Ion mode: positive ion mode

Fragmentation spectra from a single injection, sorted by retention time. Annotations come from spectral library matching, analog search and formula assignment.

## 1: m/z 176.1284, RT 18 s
55.0547	13% C4H7+
58.0656	15% C3H8N+
70.0654	8% C4H8N+
72.0811	4% C4H10N+
76.0759	16% C3H10NO+
82.0653	4% C5H8N+ (loss of C3H10O3)
83.0493	6% C5H7O+ (loss of C3H11NO2)
88.0394	3% C3H6NO2+ (loss of C5H12O)
101.0598	38% C5H9O2+ (loss of C3H9NO)
112.0758	4% C6H10NO+ (loss of C2H8O2)
112.1122	19% C7H14N+ (loss of CH2O2 + H2O)
113.0710	4%
116.0708	4% C5H10NO2+ (loss of C3H8O)
134.0451	3%
140.1073	57% C8H14NO+ (loss of 2 H2O)
141.1106	5%
158.1176	19% C8H16NO2+ (loss of H2O)
159.0765	7%
176.1283	100% C8H18NO3+ (precursor)
Best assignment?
Likely formula C8H17NO3 ([M+H]+, ion C8H18NO3+).
Possible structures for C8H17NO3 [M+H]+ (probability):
- 5-(2-hydroxypropylamino)pentanoic acid, CC(O)CNCCCCC(=O)O 0.33
- 5-(1-hydroxypropan-2-ylamino)pentanoic acid, CC(CO)NCCCCC(=O)O 0.06
- not listed 0.61

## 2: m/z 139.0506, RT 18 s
55.0184	6% C3H3O+ (loss of C3H4N2O)
73.0287	7% C3H5O2+ (loss of C3H2N2)
79.0214	6%
93.0448	7% C5H5N2+ (loss of CH2O2)
95.0604	16% C5H7N2+ (loss of CO2)
96.0444	5% C5H6NO+ (loss of HNCO)
112.0395	16% C5H6NO2+ (loss of HCN)
121.0399	71% C6H5N2O+ (loss of H2O)
122.0432	5%
139.0506	100% C6H7N2O2+ (precursor)
Best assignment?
Composition C6H7N2O2+; not identified further. Likely class: Azoles.

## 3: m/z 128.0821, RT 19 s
58.0656	17% C3H8N+ (loss of C2H2N2O)
69.0451	5% C3H5N2+ (loss of C2H5NO)
70.0654	8% C4H8N+ (loss of CH2N2O)
82.0653	6%
83.0605	11% C4H7N2+ (loss of CH3NO)
84.0445	49% C4H6NO+ (loss of CH4N2)
84.0809	12%
85.0761	8% C4H9N2+ (loss of HNCO)
86.0602	7% C4H8NO+ (loss of CH2N2)
100.0244	5%
100.0870	6% C4H10N3+ (loss of CO)
105.0034	4%
111.0555	100% C5H7N2O+ (loss of NH3)
128.0821	27% C5H10N3O+ (precursor)
What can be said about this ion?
Composition C5H10N3O+; not identified further.

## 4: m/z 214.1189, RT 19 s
55.0548	12% C4H7+
82.0653	100% C5H8N+
83.0686	5%
101.0599	8% C5H9O2+
114.0664	13% C4H8N3O+
115.0504	10% C4H7N2O2+ (loss of C5H9NO)
196.1086	45% C9H14N3O2+ (loss of H2O)
197.1122	5%
214.1190	71% C9H16N3O3+ (precursor)
Which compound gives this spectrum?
Composition C9H16N3O3+; not identified further.

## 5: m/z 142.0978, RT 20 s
58.0656	22% C3H8N+ (loss of C3H4N2O)
72.0811	62% C4H10N+ (loss of C2H2N2O)
73.0844	3%
113.9639	8%
114.1028	26% C5H12N3+ (loss of CO)
142.0978	100% C6H12N3O+ (precursor)
What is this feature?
Composition C6H12N3O+; not identified further.
Possible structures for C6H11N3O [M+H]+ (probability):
- 2-imino-1,5,5-trimethylimidazolidin-4-one, CN1C(=N)NC(=O)C1(C)C 0.31
- not listed 0.69

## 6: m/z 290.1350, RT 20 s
70.0655	9% C4H8N+
72.0811	12% C4H10N+
74.0603	5% C3H8NO+
84.0809	100% C5H10N+
86.0601	5% C4H8NO+
86.0965	11% C5H12N+
87.0441	5% C4H7O2+
98.0602	5% C5H8NO+
101.0598	5% C5H9O2+
102.0550	5% C4H8NO2+
114.0663	5% C4H8N3O+
116.0708	5% C5H10NO2+
118.0865	9% C5H12NO2+
127.0393	4% C6H7O3+
128.0709	4% C6H10NO2+
129.1025	5% C6H13N2O+
130.0866	39% C6H12NO2+
132.1020	8% C6H14NO2+
143.1181	8% C7H15N2O+
144.0659	5% C6H10NO3+
146.0926	16% C5H12N3O2+
152.0707	4% C8H10NO2+
156.1020	5% C8H14NO2+
173.1287	23% C8H17N2O2+
174.1129	8% C8H16NO3+
200.1034	10% C8H14N3O3+ (loss of C3H6O3)
201.1238	6% C9H17N2O3+ (loss of C2H3NO3)
215.1394	7% C10H19N2O3+ (loss of CHNO3)
227.1393	7%
228.1230	5%
230.1132	7% C9H16N3O4+ (loss of C2H4O2)
245.1497	21%
249.1443	12%
272.1241	6% C11H18N3O5+ (loss of H2O)
273.1441	11%
290.1349	97% C11H20N3O6+ (precursor)
What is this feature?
Likely formula C11H19N3O6 ([M+H]+, ion C11H20N3O6+).

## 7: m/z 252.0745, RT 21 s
101.0598	5%
117.0548	5%
136.0622	100% C5H6N5+
136.0761	15%
137.0655	5%
153.1024	4%
What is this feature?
Likely formula C9H9N5O4 ([M+H]+, ion C9H10N5O4+).
Possible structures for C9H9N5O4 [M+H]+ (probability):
- 2-(6-aminopurin-9-yl)butanedioic acid, Nc1ncnc2c1ncn2C(CC(=O)O)C(=O)O 0.43
- 2-(9H-purin-6-ylamino)butanedioic acid, O=C(O)CC(Nc1ncnc2[nH]cnc12)C(=O)O 0.33
- not listed 0.24

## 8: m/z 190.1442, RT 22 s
55.0547	10% C4H7+
56.0500	3% C3H6N+
70.0654	2% C4H8N+
72.0811	22% C4H10N+
73.0651	3% C4H9O+
73.0845	2%
82.0653	4% C5H8N+
83.0493	4% C5H7O+
84.0445	5% C4H6NO+
84.0809	5% C5H10N+
86.0965	3% C5H12N+
88.0393	2% C3H6NO2+
90.0914	10% C4H12NO+
98.0601	3% C5H8NO+ (loss of C4H12O2)
100.0757	9% C5H10NO+ (loss of C4H10O2)
101.0598	27% C5H9O2+ (loss of C4H11NO)
102.0551	4% C4H8NO2+ (loss of C5H12O)
102.0632	1%
102.0914	2% C5H12NO+ (loss of C4H8O2)
112.0758	14% C6H10NO+ (loss of C3H10O2)
116.0708	9% C5H10NO2+ (loss of C4H10O)
118.0864	8% C5H12NO2+ (loss of C4H8O)
126.0916	2% C7H12NO+ (loss of C2H8O2)
126.1280	3% C8H16N+ (loss of CH2O2 + H2O)
130.0502	18%
130.0866	11% C6H12NO2+ (loss of C3H8O)
143.1183	2%
144.1022	5% C7H14NO2+ (loss of C2H6O)
144.1386	2% C8H18NO+ (loss of CH2O2)
148.0607	3%
154.1228	28% C9H16NO+ (loss of 2 H2O)
155.1261	3%
172.0969	3%
172.1334	24% C9H18NO2+ (loss of H2O)
173.1368	2%
190.1441	100% C9H20NO3+ (precursor)
Best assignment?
Likely formula C9H19NO3 ([M+H]+, ion C9H20NO3+).
Possible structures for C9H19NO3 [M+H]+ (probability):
- CC(O)C(C)NCCCCC(=O)O (in silico) 0.08
- 5-(4-hydroxybutylamino)pentanoic acid, O=C(O)CCCCNCCCCO 0.07
- not listed 0.85

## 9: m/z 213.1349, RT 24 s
55.0547	2% C4H7+
70.0655	2% C4H8N+
71.0607	1% C3H7N2+
72.0811	1% C4H10N+
82.0653	4% C5H8N+
86.0714	1% C3H8N3+
96.0556	1% C4H6N3+
96.0808	1% C6H10N+
100.0757	1% C5H10NO+
101.0598	2% C5H9O2+
112.0745	1%
113.0823	8% C4H9N4+
114.0664	5% C4H8N3O+ (loss of C5H9NO)
116.0708	2% C5H10NO2+ (loss of C4H7N3)
124.0873	1% C6H10N3+ (loss of C3H7NO2)
125.0349	1% C5H5N2O2+ (loss of C4H12N2)
125.0713	1% C6H9N2O+ (loss of C3H8N2O)
126.0916	2% C7H12NO+ (loss of C2H5N3O)
142.0979	1% C6H12N3O+ (loss of C3H5NO)
144.1022	2% C7H14NO2+ (loss of C2H3N3)
150.1028	3% C8H12N3+ (loss of CH5NO2)
152.1184	1% C8H14N3+ (loss of CH3NO2)
153.1024	1% C8H13N2O+ (loss of CH4N2O)
154.0864	1% C8H12NO2+ (loss of CH5N3)
168.1133	2% C8H14N3O+ (loss of CH3NO)
179.0819	1%
194.0930	1%
195.1246	13% C9H15N4O+ (loss of H2O)
196.1086	5% C9H14N3O2+ (loss of NH3)
196.1280	1%
213.1349	100% C9H17N4O2+ (precursor)
Which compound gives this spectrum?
Composition C9H17N4O2+; not identified further.

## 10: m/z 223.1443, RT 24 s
55.0547	38% C4H7+
59.0496	6% C3H7O+
83.0493	13% C5H7O+
101.0598	83% C5H9O2+
102.0631	5%
112.0507	12%
123.0919	100% C7H11N2+
124.0953	8%
125.0712	9% C6H9N2O+ (loss of C6H10O)
164.0820	4%
206.0927	23%
223.1442	93% C12H19N2O2+ (precursor)
Which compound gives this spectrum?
Composition C12H19N2O2+; not identified further.

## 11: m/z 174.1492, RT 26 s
58.0656	8% C3H8N+
59.0734	4%
60.0449	2% C2H6NO+
60.0813	11% C3H10N+
69.0702	3% C5H9+
70.0654	2% C4H8N+
72.0811	2% C4H10N+
84.0445	3% C4H6NO+ (loss of C5H14O)
84.0810	2% C5H10N+ (loss of C4H10O2)
86.0602	3% C4H8NO+ (loss of C5H12O)
86.0965	12% C5H12N+ (loss of C4H8O2)
87.0442	3% C4H7O2+ (loss of C5H13N)
100.0758	9% C5H10NO+ (loss of C4H10O)
100.1121	2% C6H14N+ (loss of C3H6O2)
101.0599	3% C5H9O2+ (loss of C4H11N)
106.0501	2%
106.9922	2%
112.0759	3% C6H10NO+ (loss of C3H10O)
114.0553	1%
114.0916	2% C6H12NO+ (loss of C3H8O)
115.0757	2% C6H11O2+ (loss of C3H9N)
116.0708	2% C5H10NO2+ (loss of C4H10)
118.0865	2% C5H12NO2+ (loss of C4H8)
125.0028	3%
128.0709	8%
128.1073	2% C7H14NO+ (loss of C2H6O)
128.1437	2% C8H18N+ (loss of CH2O2)
130.0502	2%
130.0866	3% C6H12NO2+ (loss of C3H8)
140.0710	2%
156.0658	3%
156.1021	4%
156.1385	4% C9H18NO+ (loss of H2O)
157.0972	2%
158.0812	3%
174.1492	100% C9H20NO2+ (precursor)
What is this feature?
Composition C9H20NO2+; not identified further.

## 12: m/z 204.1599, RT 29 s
55.0548	7% C4H7+
56.0500	3% C3H6N+
60.0449	2% C2H6NO+
69.0702	5% C5H9+
82.0653	4% C5H8N+
83.0493	3% C5H7O+
84.0445	6% C4H6NO+
84.0809	3% C5H10N+
86.0966	19% C5H12N+
87.0806	2% C5H11O+
98.0602	4% C5H8NO+
100.0758	17% C5H10NO+
101.0598	24% C5H9O2+
104.1071	7% C5H14NO+
109.0650	2% C7H9O+ (loss of C3H13NO2)
112.0758	8% C6H10NO+ (loss of C4H12O2)
113.0347	2%
116.0708	2% C5H10NO2+ (loss of C5H12O)
118.0864	5% C5H12NO2+ (loss of C5H10O)
126.0553	7%
126.0917	2% C7H12NO+ (loss of C3H10O2)
130.0502	7%
138.0554	6%
140.0710	3%
144.0659	11%
144.1022	4% C7H14NO2+ (loss of C3H8O)
148.0608	2%
158.1178	4% C8H16NO2+ (loss of C2H6O)
168.0658	4%
168.1385	9% C10H18NO+ (loss of 2 H2O)
186.0588	4%
186.0765	3%
186.1131	2%
186.1493	27% C10H20NO2+ (loss of H2O)
187.1528	3%
204.1598	100% C10H22NO3+ (precursor)
Which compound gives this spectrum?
Likely formula C10H21NO3 ([M+H]+, ion C10H22NO3+).

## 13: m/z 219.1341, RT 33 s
55.0548	15% C4H7+
56.0500	4% C3H6N+
59.0496	4% C3H7O+
60.0449	43% C2H6NO+
72.0811	6% C4H10N+
74.0603	27% C3H8NO+
83.0492	6% C5H7O+
84.0809	5% C5H10N+
85.0649	5% C5H9O+
86.0965	37% C5H12N+
87.0555	4% C3H7N2O+
90.0550	35% C3H8NO2+
98.0237	9% C4H4NO2+
98.0965	14% C6H12N+
101.0599	48% C5H9O2+
102.0634	5%
113.0347	16% C4H5N2O2+
116.0345	9% C4H6NO3+
118.0865	26% C5H12NO2+
124.0759	5% C7H10NO+ (loss of C2H9NO3)
126.0917	100% C7H12NO+ (loss of C2H7NO3)
127.0950	22%
128.1072	5% C7H14NO+ (loss of C2H5NO3)
132.1023	44% C6H14NO2+ (loss of C3H5NO2)
144.1022	93% C7H14NO2+ (loss of C2H5NO2)
145.1055	20%
154.0864	21% C8H12NO2+ (loss of CH7NO2)
155.0898	6%
156.1020	10% C8H14NO2+ (loss of CH5NO2)
173.0558	5%
173.1288	39% C8H17N2O2+ (loss of CH2O2)
174.1128	4% C8H16NO3+ (loss of CH3NO)
184.0972	10% C9H14NO3+ (loss of H2O + NH3)
201.1237	5% C9H17N2O3+ (loss of H2O)
202.1079	14% C9H16NO4+ (loss of NH3)
219.1338	10% C9H19N2O4+ (precursor)
What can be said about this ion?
Likely formula C9H18N2O4 ([M+H]+, ion C9H19N2O4+). Likely class: Carboxylic acids and derivatives.

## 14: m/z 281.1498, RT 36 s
72.0811	12% C4H10N+ valine immonium
101.0598	5%
136.0761	100% C8H10NO+ tyrosine immonium
137.0793	9%
182.1179	14%
208.0833	6%
281.1495	16% C14H21N2O4+ (precursor)
Annotation?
C14H20N2O4, seen as [M+H]+. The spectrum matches Tyrosyl-Valine, CC(C)C(NC(=O)C(N)Cc1ccc(O)cc1)C(=O)O (MSI level 2). Belongs to Organic acids and derivatives > Carboxylic acids and derivatives.

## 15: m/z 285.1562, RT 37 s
70.0654	10% C4H8N+
72.0811	3% C4H10N+
84.0809	6% C5H10N+
86.0966	2% C5H12N+
90.0549	2% C3H8NO2+
98.0601	3% C5H8NO+
100.0757	3% C5H10NO+
101.0599	3% C5H9O2+
114.0664	12% C4H8N3O+
116.0708	3%
124.0871	12% C6H10N3+
127.0868	2% C6H11N2O+
128.0710	2% C6H10NO2+
130.0866	3% C6H12NO2+
140.0712	2% C7H10NO2+
141.1026	2% C7H13N2O+
142.0869	2% C7H12NO2+
144.1023	2% C7H14NO2+
160.0759	2% C10H10NO+
168.0657	2% C8H10NO3+
168.0771	3% C7H10N3O2+
169.0976	2% C8H13N2O2+
177.1022	9% C10H13N2O+
195.1135	4% C10H15N2O2+ (loss of C2H6N2O2)
197.0921	6% C9H13N2O3+ (loss of C3H8N2O)
197.1291	4% C10H17N2O2+ (loss of C2H4N2O2)
200.1288	3% C10H18NO3+ (loss of C2H3N3O)
215.1389	3% C10H19N2O3+ (loss of C2H2N2O)
239.1394	2%
240.1335	2%
241.1183	8% C11H17N2O4+ (loss of CH4N2)
267.1458	2% C12H19N4O3+ (loss of H2O)
267.1707	2%
268.0818	2%
268.1300	4% C12H18N3O4+ (loss of NH3)
285.1562	100% C12H21N4O4+ (precursor)
What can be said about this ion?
Tentative composition C12H21N4O4+.

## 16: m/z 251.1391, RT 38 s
55.0547	3% C4H7+
56.0500	1% C3H6N+
70.0653	2% C4H8N+
72.0811	1% C4H10N+
83.0494	1% C5H7O+
84.0809	2% C5H10N+
86.0965	1% C5H12N+
87.0441	1% C4H7O2+
100.0755	1% C5H10NO+
101.0599	4% C5H9O2+
107.0492	1% C7H7O+
127.0391	1% C6H7O3+
133.0766	4% C8H9N2+
135.0923	1% C8H11N2+
136.0620	2%
136.0762	1% C8H10NO+
146.0925	1%
151.0867	8% C8H11N2O+
152.1074	1% C9H14NO+ (loss of C4H5NO2)
153.0659	1% C7H9N2O2+ (loss of C6H10O)
153.1023	1% C8H13N2O+ (loss of C5H6O2)
166.0860	1% C9H12NO2+ (loss of C4H7NO)
175.0870	1% C10H11N2O+ (loss of C3H8O2)
187.1234	1% C12H15N2+ (loss of CH2O2 + H2O)
189.1028	2% C11H13N2O+ (loss of C2H6O2)
192.0655	1% C10H10NO3+ (loss of C3H9N)
193.0982	1% C10H13N2O2+ (loss of C3H6O)
197.7970	1%
205.0973	1% C11H13N2O2+ (loss of C2H6O)
207.1131	2% C11H15N2O2+ (loss of C2H4O)
233.1286	10% C13H17N2O2+ (loss of H2O)
234.1126	1% C13H16NO3+ (loss of NH3)
234.1317	1%
235.1080	1% C12H15N2O3+ (loss of CH4)
235.1442	8%
251.1391	100% C13H19N2O3+ (precursor)
Which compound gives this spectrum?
Composition C13H19N2O3+; not identified further.

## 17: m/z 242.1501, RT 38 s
55.0547	7% C4H7+
70.0654	2% C4H8N+
72.0811	14% C4H10N+
82.0653	53% C5H8N+
83.0686	4%
100.0758	9% C5H10NO+
101.0598	6% C5H9O2+
125.0713	14% C6H9N2O+
137.0713	4% C7H9N2O+
142.0978	3% C6H12N3O+
143.0818	13% C6H11N2O2+ (loss of C5H9NO)
197.0927	2% C9H13N2O3+ (loss of C2H7N)
197.1289	2% C10H17N2O2+ (loss of CH3NO)
224.1394	32% C11H18N3O2+ (loss of H2O)
225.1236	6% C11H17N2O3+ (loss of NH3)
225.1429	3%
242.1499	100% C11H20N3O3+ (precursor)
What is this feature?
Composition C11H20N3O3+; not identified further.

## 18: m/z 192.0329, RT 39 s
58.9955	6% C2H3S+
86.9900	7% C3H3OS+
87.0442	4% C4H7O2+
88.0394	31% C3H6NO2+
94.0652	4% C6H8N+ (loss of H2O4S)
100.0216	18% C4H6NS+ (loss of C2H4O4)
105.0006	13% C3H5O2S+ (loss of C3H5NO2)
128.0195	8%
135.0444	6%
141.9706	6%
142.9785	7%
146.0273	100% C5H8NO2S+ (loss of CH2O2)
146.0603	18%
147.0309	4%
170.9141	9%
170.9733	23%
188.9251	13%
192.0327	8% C6H10NO4S+ (precursor)
What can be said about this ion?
Likely formula C6H9NO4S ([M+H]+, ion C6H10NO4S+). Likely class: Carboxylic acids and derivatives.
Possible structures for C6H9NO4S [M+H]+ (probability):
- 2-(carboxymethyl)-1,3-thiazolidine-4-carboxylic acid, O=C(O)CC1NC(C(=O)O)CS1 0.30
- 2-methyl-1,3-thiazolidine-2,4-dicarboxylic acid, CC1(C(=O)O)NC(C(=O)O)CS1 0.23
- thiomorpholine-3,5-dicarboxylic acid, O=C(O)C1CSCC(C(=O)O)N1 0.07
- not listed 0.40
